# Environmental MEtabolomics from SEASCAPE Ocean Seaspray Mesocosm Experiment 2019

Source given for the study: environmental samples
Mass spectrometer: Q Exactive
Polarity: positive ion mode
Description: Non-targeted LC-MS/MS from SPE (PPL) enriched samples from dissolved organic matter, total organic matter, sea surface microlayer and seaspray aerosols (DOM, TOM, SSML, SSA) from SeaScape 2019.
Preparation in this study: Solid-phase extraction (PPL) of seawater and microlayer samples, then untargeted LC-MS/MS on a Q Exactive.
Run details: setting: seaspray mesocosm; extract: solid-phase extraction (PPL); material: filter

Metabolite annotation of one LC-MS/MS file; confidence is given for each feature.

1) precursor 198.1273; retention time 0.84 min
91.0538 100 C7H7+
106.0646 3
181.1007 8 C14H13+ (NH3 lost)
198.1272 25 C14H16N+ precursor
Composition C14H16N+; not identified further. Likely class: Benzene and substituted derivatives. (p = 1.00)

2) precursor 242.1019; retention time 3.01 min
108.0801 13 C7H10N+
110.0599 14 C6H8NO+
126.0906 13 C7H12NO+
136.0753 71 C8H10NO+
138.0538 10 C7H8NO2+
154.0858 16 C8H12NO2+ (C3H4O3 lost)
164.0697 27 C9H10NO2+ (C2H6O3 lost)
182.0802 18 C9H12NO3+ (C2H4O2 lost)
224.0910 25 C11H14NO4+ (H2O lost)
242.1006 100 C11H16NO5+ precursor
Likely formula C11H15NO5 ([M+H]+, ion C11H16NO5+). (p = 0.86)

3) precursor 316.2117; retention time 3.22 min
81.0694 3
84.0800 2
102.0909 100 C5H12NO+
115.0385 4 C5H7O3+
123.1164 30 C9H15+
128.1063 4 C7H14NO+
184.1694 2
316.2111 32 C16H30NO5+ precursor
Likely formula C16H29NO5 ([M+H]+, ion C16H30NO5+). Likely class: Fatty Acyls. (p = 0.90).
Structure candidates for C16H29NO5 [M+H]+, most likely first: COC(=O)CCC(=O)OCCN1C(C)(C)CC(O)CC1(C)C, p=11% | CC1(C)CC(OC(=O)CCCC(=O)O)CC(C)(C)N1CCO (in silico), p=3% | COC(=O)CCC(=O)OC1CC(C)(C)N(CCO)C(C)(C)C1 (in silico), p=3% | something else, p=83%

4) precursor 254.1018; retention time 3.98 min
83.0123 22 C4H3O2+
138.0912 100 C8H12NO+
154.0857 20 C8H12NO2+
164.1070 75 C10H14NO+ (C2H2O4 lost)
166.0850 20 C9H12NO2+ (C3H4O3 lost)
180.1019 31 C10H14NO2+ (C2H2O3 lost)
190.0860 52 C11H12NO2+ (CH2O2 + H2O lost)
208.0967 59 C11H14NO3+ (CH2O2 lost)
226.1075 31 C11H16NO4+ (CO lost)
254.0989 23 C12H16NO5+ precursor
Composition C12H16NO5+; not identified further. (p = 0.99)

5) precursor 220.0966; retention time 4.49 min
150.0907 4 C9H12NO+ (C3H2O2 lost)
158.1166 4
164.1068 12 C10H14NO+ (C2O2 lost)
174.0908 11 C11H12NO+ (CH2O2 lost)
177.0778 4
178.1225 15
192.1015 42 C11H14NO2+ (CO lost)
202.0853 10 C12H12NO2+ (H2O lost)
202.1580 7
220.0961 100 C12H14NO3+ precursor
Composition C12H14NO3+; not identified further. (p = 1.00)
